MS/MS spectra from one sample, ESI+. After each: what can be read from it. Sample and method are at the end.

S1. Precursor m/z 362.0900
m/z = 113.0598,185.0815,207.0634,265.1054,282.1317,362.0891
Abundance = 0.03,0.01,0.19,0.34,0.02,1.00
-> Neutral formula C12H21NO8S ([M+Na]+); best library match topiramate, SMILES CC1(C)OC2COC3(COS(N)(=O)=O)OC(C)(C)OC3C2O1. Stereochemistry is not determined. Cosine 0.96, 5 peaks. Observed at 2.8 min.
Peak formulas, by exact mass: m/z 362.0891 C12H21NNaO8S+ precursor; m/z 282.1317 C12H21NNaO5+ loss of SO3; m/z 265.1054 C12H18NaO5+ loss of H3NO3S; m/z 207.0634 C9H12NaO4+; m/z 185.0815 C9H13O4+; m/z 113.0598 C6H9O2+

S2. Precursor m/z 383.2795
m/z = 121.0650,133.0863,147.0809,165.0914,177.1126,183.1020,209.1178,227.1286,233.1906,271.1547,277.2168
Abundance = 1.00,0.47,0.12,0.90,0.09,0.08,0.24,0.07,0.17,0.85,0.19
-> Ion formula C22H39O5+; adduct and structure open. Likely class: Benzene and substituted derivatives. (p = 1.00). Observed at 6.3 min.
Peak formulas, by exact mass: m/z 277.2168 C18H29O2+; m/z 271.1547 C14H23O5+; m/z 233.1906 C16H25O+; m/z 227.1286 C12H19O4+; m/z 209.1178 C12H17O3+; m/z 183.1020 C10H15O3+; m/z 165.0914 C10H13O2+; m/z 147.0809 C10H11O+; m/z 121.0650 C8H9O+

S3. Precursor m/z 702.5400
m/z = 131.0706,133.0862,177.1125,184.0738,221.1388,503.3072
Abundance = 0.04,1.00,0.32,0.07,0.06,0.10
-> C35H76NO12+; most likely C35H72O12 as [M+NH4]+. No structure assigned. Likely class: Organooxygen compounds. (p = 0.95). Observed at 7.3 min.
Chance of each structure for C35H72O12 [M+NH4]+: CCCCCCCCCCCCCOCCOCCOCCOCCOCCOCCOCCOCCOCCOCCOCCO, p=0.26; CC(C)CCCCCCCCCCOCCOCCOCCOCCOCCOCCOCCOCCOCCOCCOCCO, p=0.11; not listed, p=0.63
Peak formulas, by exact mass: m/z 503.3072 C22H47O12+; m/z 221.1388 C10H21O5+; m/z 177.1125 C8H17O4+; m/z 133.0862 C6H13O3+; m/z 131.0706 C6H11O3+

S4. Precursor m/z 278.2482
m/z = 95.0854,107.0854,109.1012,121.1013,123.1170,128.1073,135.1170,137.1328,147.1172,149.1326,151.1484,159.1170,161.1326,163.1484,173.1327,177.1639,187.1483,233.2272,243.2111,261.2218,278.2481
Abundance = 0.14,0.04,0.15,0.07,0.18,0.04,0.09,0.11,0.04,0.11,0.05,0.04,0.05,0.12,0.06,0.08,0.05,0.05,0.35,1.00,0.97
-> Ion formula C18H32NO+; adduct and structure open. (p = 0.98). Observed at 7.4 min.
Peak formulas, by exact mass: m/z 278.2481 C18H32NO+ precursor; m/z 261.2218 C18H29O+ loss of NH3; m/z 243.2111 C18H27+ loss of H2O + NH3; m/z 233.2272 C17H29+ loss of CH3NO; m/z 177.1639 C13H21+; m/z 163.1484 C12H19+; m/z 161.1326 C12H17+; m/z 151.1484 C11H19+; m/z 149.1326 C11H17+; m/z 147.1172 C11H15+; m/z 137.1328 C10H17+; m/z 135.1170 C10H15+; m/z 128.1073 C7H14NO+; m/z 123.1170 C9H15+; m/z 121.1013 C9H13+; m/z 109.1012 C8H13+; m/z 107.0854 C8H11+; m/z 95.0854 C7H11+

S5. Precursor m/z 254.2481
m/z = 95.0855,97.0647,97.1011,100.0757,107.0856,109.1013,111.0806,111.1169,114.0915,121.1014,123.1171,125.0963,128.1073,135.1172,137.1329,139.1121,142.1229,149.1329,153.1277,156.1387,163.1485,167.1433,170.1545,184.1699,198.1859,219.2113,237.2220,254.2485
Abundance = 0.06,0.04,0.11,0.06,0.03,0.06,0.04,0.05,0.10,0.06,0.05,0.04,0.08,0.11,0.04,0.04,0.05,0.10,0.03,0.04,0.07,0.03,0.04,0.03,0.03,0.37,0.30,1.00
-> C16H32NO+; most likely C16H31NO as [M+H]+. No structure assigned. Likely class: Fatty Acyls. (p = 0.91). Observed at 7.9 min.
Peak formulas, by exact mass: m/z 254.2485 C16H32NO+ precursor; m/z 237.2220 C16H29O+ loss of NH3; m/z 219.2113 C16H27+ loss of H2O + NH3; m/z 198.1859 C12H24NO+ loss of C4H8; m/z 184.1699 C11H22NO+ loss of C5H10; m/z 170.1545 C10H20NO+ loss of C6H12; m/z 167.1433 C11H19O+ loss of C5H13N; m/z 156.1387 C9H18NO+ loss of C7H14; m/z 153.1277 C10H17O+; m/z 142.1229 C8H16NO+; m/z 139.1121 C9H15O+; m/z 137.1329 C10H17+; m/z 135.1172 C10H15+; m/z 128.1073 C7H14NO+; m/z 125.0963 C8H13O+; m/z 123.1171 C9H15+; m/z 121.1014 C9H13+; m/z 114.0915 C6H12NO+; m/z 111.1169 C8H15+; m/z 111.0806 C7H11O+; m/z 109.1013 C8H13+; m/z 107.0856 C8H11+; m/z 100.0757 C5H10NO+; m/z 97.1011 C7H13+; m/z 97.0647 C6H9O+; m/z 95.0855 C7H11+

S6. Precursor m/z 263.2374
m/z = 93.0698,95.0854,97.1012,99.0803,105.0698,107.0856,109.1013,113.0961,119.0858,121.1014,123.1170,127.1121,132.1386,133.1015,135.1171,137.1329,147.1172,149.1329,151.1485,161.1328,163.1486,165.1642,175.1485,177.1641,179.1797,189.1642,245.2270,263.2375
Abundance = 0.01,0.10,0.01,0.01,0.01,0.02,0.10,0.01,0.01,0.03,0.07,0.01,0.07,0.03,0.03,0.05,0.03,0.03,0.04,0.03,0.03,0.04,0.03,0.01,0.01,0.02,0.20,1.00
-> Ion formula C18H31O+; adduct and structure open. Likely class: Fatty Acyls. (p = 1.00). Observed at 8.3 min.
Peak formulas, by exact mass: m/z 263.2375 C18H31O+ precursor; m/z 245.2270 C18H29+ loss of H2O; m/z 189.1642 C14H21+ loss of C4H10O; m/z 179.1797 C13H23+ loss of C5H8O; m/z 177.1641 C13H21+ loss of C5H10O; m/z 175.1485 C13H19+ loss of C5H12O; m/z 165.1642 C12H21+ loss of C6H10O; m/z 163.1486 C12H19+; m/z 161.1328 C12H17+; m/z 151.1485 C11H19+; m/z 149.1329 C11H17+; m/z 147.1172 C11H15+; m/z 137.1329 C10H17+; m/z 135.1171 C10H15+; m/z 133.1015 C10H13+; m/z 127.1121 C8H15O+; m/z 123.1170 C9H15+; m/z 121.1014 C9H13+; m/z 119.0858 C9H11+; m/z 113.0961 C7H13O+; m/z 109.1013 C8H13+; m/z 107.0856 C8H11+; m/z 105.0698 C8H9+; m/z 99.0803 C6H11O+; m/z 97.1012 C7H13+; m/z 95.0854 C7H11+; m/z 93.0698 C7H9+

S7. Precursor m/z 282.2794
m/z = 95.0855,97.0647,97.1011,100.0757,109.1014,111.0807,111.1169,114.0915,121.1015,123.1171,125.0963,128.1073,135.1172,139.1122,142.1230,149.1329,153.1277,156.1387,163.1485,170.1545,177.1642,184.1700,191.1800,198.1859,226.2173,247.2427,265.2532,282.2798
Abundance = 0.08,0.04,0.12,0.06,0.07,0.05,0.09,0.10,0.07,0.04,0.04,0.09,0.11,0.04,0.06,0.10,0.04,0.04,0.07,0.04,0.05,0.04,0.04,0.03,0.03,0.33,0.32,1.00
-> Ion formula C18H36NO+; adduct and structure open. Likely class: Fatty Acyls. (p = 1.00). Observed at 9.6 min.
Peak formulas, by exact mass: m/z 282.2798 C18H36NO+ precursor; m/z 265.2532 C18H33O+ loss of NH3; m/z 247.2427 C18H31+ loss of H2O + NH3; m/z 226.2173 C14H28NO+ loss of C4H8; m/z 198.1859 C12H24NO+ loss of C6H12; m/z 184.1700 C11H22NO+ loss of C7H14; m/z 170.1545 C10H20NO+; m/z 156.1387 C9H18NO+; m/z 153.1277 C10H17O+; m/z 149.1329 C11H17+; m/z 142.1230 C8H16NO+; m/z 139.1122 C9H15O+; m/z 135.1172 C10H15+; m/z 128.1073 C7H14NO+; m/z 125.0963 C8H13O+; m/z 123.1171 C9H15+; m/z 121.1015 C9H13+; m/z 114.0915 C6H12NO+; m/z 111.1169 C8H15+; m/z 111.0807 C7H11O+; m/z 109.1014 C8H13+; m/z 100.0757 C5H10NO+; m/z 97.1011 C7H13+; m/z 97.0647 C6H9O+; m/z 95.0855 C7H11+

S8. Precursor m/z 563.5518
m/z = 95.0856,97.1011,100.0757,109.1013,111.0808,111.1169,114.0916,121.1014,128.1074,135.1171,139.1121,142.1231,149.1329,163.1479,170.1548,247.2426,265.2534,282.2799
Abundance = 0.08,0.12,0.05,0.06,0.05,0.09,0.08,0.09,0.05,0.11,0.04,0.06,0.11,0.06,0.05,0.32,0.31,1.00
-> Ion formula C36H71N2O2+; adduct and structure open. Likely class: Fatty Acyls. (p = 1.00). Observed at 9.6 min.
Peak formulas, by exact mass: m/z 282.2799 C18H36NO+; m/z 265.2534 C18H33O+; m/z 247.2426 C18H31+; m/z 170.1548 C10H20NO+; m/z 163.1479 C12H19+; m/z 149.1329 C11H17+; m/z 142.1231 C8H16NO+; m/z 139.1121 C9H15O+; m/z 135.1171 C10H15+; m/z 128.1074 C7H14NO+; m/z 121.1014 C9H13+; m/z 114.0916 C6H12NO+; m/z 111.1169 C8H15+; m/z 111.0808 C7H11O+; m/z 109.1013 C8H13+; m/z 100.0757 C5H10NO+; m/z 97.1011 C7H13+; m/z 95.0856 C7H11+

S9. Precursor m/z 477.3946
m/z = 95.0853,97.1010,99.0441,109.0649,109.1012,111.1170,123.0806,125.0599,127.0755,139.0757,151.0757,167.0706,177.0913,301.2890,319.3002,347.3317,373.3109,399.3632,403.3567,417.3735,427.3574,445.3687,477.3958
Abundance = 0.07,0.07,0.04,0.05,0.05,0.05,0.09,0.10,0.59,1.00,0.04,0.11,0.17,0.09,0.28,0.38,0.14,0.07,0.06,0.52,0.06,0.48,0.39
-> Ion formula C30H53O4+; adduct and structure open. (p = 0.99). Observed at 11.5 min.
Peak formulas, by exact mass: m/z 477.3958 C30H53O4+ precursor; m/z 445.3687 C29H49O3+ loss of CH4O; m/z 427.3574 C29H47O2+ loss of CH6O2; m/z 417.3735 C28H49O2+ loss of C2H4O2; m/z 403.3567 C27H47O2+ loss of C3H6O2; m/z 399.3632 C28H47O+ loss of C2H6O3; m/z 373.3109 C25H41O2+; m/z 347.3317 C24H43O+; m/z 319.3002 C22H39O+; m/z 301.2890 C22H37+; m/z 177.0913 C11H13O2+; m/z 167.0706 C9H11O3+; m/z 151.0757 C9H11O2+; m/z 139.0757 C8H11O2+; m/z 127.0755 C7H11O2+; m/z 125.0599 C7H9O2+; m/z 123.0806 C8H11O+; m/z 111.1170 C8H15+; m/z 109.1012 C8H13+; m/z 109.0649 C7H9O+; m/z 99.0441 C5H7O2+; m/z 97.1010 C7H13+; m/z 95.0853 C7H11+

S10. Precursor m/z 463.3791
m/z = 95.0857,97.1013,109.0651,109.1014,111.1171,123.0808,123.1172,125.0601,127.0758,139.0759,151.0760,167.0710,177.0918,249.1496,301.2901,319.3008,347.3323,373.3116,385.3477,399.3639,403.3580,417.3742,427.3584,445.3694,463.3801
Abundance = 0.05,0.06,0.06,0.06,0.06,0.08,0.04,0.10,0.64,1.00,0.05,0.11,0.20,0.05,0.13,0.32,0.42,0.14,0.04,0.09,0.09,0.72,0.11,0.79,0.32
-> Ion formula C29H51O4+; adduct and structure open. (p = 0.99). Observed at 12.2 min.
Peak formulas, by exact mass: m/z 463.3801 C29H51O4+ precursor; m/z 445.3694 C29H49O3+ loss of H2O; m/z 427.3584 C29H47O2+ loss of 2 H2O; m/z 417.3742 C28H49O2+ loss of CH2O2; m/z 403.3580 C27H47O2+ loss of C2H4O2; m/z 399.3639 C28H47O+ loss of CH2O2 + H2O; m/z 385.3477 C27H45O+ loss of C2H6O3; m/z 373.3116 C25H41O2+ loss of C4H10O2; m/z 347.3323 C24H43O+; m/z 319.3008 C22H39O+; m/z 301.2901 C22H37+; m/z 249.1496 C15H21O3+; m/z 177.0918 C11H13O2+; m/z 167.0710 C9H11O3+; m/z 151.0760 C9H11O2+; m/z 139.0759 C8H11O2+; m/z 127.0758 C7H11O2+; m/z 125.0601 C7H9O2+; m/z 123.1172 C9H15+; m/z 123.0808 C8H11O+; m/z 111.1171 C8H15+; m/z 109.1014 C8H13+; m/z 109.0651 C7H9O+; m/z 97.1013 C7H13+; m/z 95.0857 C7H11+

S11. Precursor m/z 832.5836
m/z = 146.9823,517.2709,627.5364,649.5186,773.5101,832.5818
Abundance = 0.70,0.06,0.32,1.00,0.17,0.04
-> Ion formula C46H84NNaO8P+; adduct and structure open. Likely class: Glycerophospholipids. (p = 0.91). Observed at 20.1 min.
Peak formulas, by exact mass: m/z 832.5818 C46H84NNaO8P+ precursor; m/z 773.5101 C43H75NaO8P+ loss of C3H9N; m/z 627.5364 C41H71O4+; m/z 517.2709 C27H43NaO6P+; m/z 146.9823 C2H5NaO4P+

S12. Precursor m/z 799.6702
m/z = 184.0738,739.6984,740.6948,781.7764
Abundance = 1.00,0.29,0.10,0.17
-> Level 3: SM 41:2;O2 | C46H91N2O6P | [M+H]+. Observed at 23.1 min.
Peak formulas, by exact mass: m/z 184.0738 C5H15NO4P+

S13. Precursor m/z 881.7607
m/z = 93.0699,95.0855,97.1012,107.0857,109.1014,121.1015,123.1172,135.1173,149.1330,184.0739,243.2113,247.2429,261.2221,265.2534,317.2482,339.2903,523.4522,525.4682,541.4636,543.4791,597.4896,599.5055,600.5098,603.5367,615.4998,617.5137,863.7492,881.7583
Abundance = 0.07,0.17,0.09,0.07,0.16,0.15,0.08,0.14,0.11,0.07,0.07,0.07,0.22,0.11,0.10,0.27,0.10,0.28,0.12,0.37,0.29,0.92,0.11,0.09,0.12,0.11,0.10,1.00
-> C57H101O6+; most likely C57H100O6 as [M+H]+. No structure assigned. Likely class: Glycerolipids. (p = 0.93). Observed at 25.5 min.
Peak formulas, by exact mass: m/z 881.7583 C57H101O6+ precursor; m/z 863.7492 C57H99O5+ loss of H2O; m/z 617.5137 C39H69O5+; m/z 615.4998 C39H67O5+; m/z 603.5367 C39H71O4+; m/z 599.5055 C39H67O4+; m/z 597.4896 C39H65O4+; m/z 543.4791 C36H63O3+; m/z 541.4636 C36H61O3+; m/z 525.4682 C36H61O2+; m/z 523.4522 C36H59O2+; m/z 339.2903 C21H39O3+; m/z 317.2482 C21H33O2+; m/z 265.2534 C18H33O+; m/z 261.2221 C18H29O+; m/z 247.2429 C18H31+; m/z 243.2113 C18H27+; m/z 149.1330 C11H17+; m/z 135.1173 C10H15+; m/z 123.1172 C9H15+; m/z 121.1015 C9H13+; m/z 109.1014 C8H13+; m/z 107.0857 C8H11+; m/z 97.1012 C7H13+; m/z 95.0855 C7H11+; m/z 93.0699 C7H9+

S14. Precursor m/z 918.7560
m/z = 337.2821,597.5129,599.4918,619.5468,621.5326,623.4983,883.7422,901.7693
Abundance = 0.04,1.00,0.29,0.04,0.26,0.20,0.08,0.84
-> Ion formula C59H100NO6+; adduct and structure open. Likely class: Glycerolipids. (p = 1.00). Observed at 26.3 min.
Peak formulas, by exact mass: m/z 621.5326 C38H71NO5+•; m/z 619.5468 C43H71O2+; m/z 599.4918 C38H65NO4+•; m/z 597.5129 C39H67NO3+•

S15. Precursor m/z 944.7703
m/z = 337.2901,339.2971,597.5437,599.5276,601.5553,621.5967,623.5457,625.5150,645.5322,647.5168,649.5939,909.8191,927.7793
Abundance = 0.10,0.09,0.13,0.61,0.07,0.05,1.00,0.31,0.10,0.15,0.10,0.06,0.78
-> Ion formula C61H102NO6+; adduct and structure open. (p = 0.95). Observed at 26.7 min.
Peak formulas, by exact mass: m/z 649.5939 C45H77O2+; m/z 623.5457 C45H69N+•; m/z 621.5967 C44H77O+; m/z 601.5553 C40H73O3+; m/z 599.5276 C36H71O6+; m/z 597.5437 C37H73O5+; m/z 337.2901 C25H37+

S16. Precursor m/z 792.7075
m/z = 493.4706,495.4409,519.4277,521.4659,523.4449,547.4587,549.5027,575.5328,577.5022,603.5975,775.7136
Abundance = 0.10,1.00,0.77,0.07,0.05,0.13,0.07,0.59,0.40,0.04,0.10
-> Ion formula C49H94NO6+; adduct and structure open. Likely class: Glycerolipids. (p = 1.00). Observed at 26.8 min.
Peak formulas, by exact mass: m/z 547.4587 C34H61NO4+•; m/z 519.4277 C32H57NO4+•; m/z 495.4409 C31H59O4+

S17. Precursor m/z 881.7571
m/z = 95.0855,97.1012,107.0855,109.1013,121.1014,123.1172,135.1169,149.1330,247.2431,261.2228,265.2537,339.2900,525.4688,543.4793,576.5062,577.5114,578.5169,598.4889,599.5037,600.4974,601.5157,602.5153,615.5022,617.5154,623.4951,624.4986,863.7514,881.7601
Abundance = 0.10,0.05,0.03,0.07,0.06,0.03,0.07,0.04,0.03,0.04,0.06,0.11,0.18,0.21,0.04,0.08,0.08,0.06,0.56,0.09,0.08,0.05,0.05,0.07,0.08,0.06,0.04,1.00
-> C57H101O6+; most likely C57H100O6 as [M+H]+. No structure assigned. Likely class: Glycerolipids. (p = 0.92). Observed at 27.4 min.
Peak formulas, by exact mass: m/z 881.7601 C57H101O6+ precursor; m/z 863.7514 C57H99O5+ loss of H2O; m/z 617.5154 C39H69O5+; m/z 615.5022 C39H67O5+; m/z 599.5037 C39H67O4+; m/z 543.4793 C36H63O3+; m/z 525.4688 C36H61O2+; m/z 339.2900 C21H39O3+; m/z 265.2537 C18H33O+; m/z 261.2228 C18H29O+; m/z 247.2431 C18H31+; m/z 149.1330 C11H17+; m/z 135.1169 C10H15+; m/z 123.1172 C9H15+; m/z 121.1014 C9H13+; m/z 109.1013 C8H13+; m/z 107.0855 C8H11+; m/z 97.1012 C7H13+; m/z 95.0855 C7H11+

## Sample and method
Sample origin: Homo sapiens
Instrument: LTQ Velos ETD
Material: blood plasma
Method: LC-MS/MS lipidomics, positive mode
Data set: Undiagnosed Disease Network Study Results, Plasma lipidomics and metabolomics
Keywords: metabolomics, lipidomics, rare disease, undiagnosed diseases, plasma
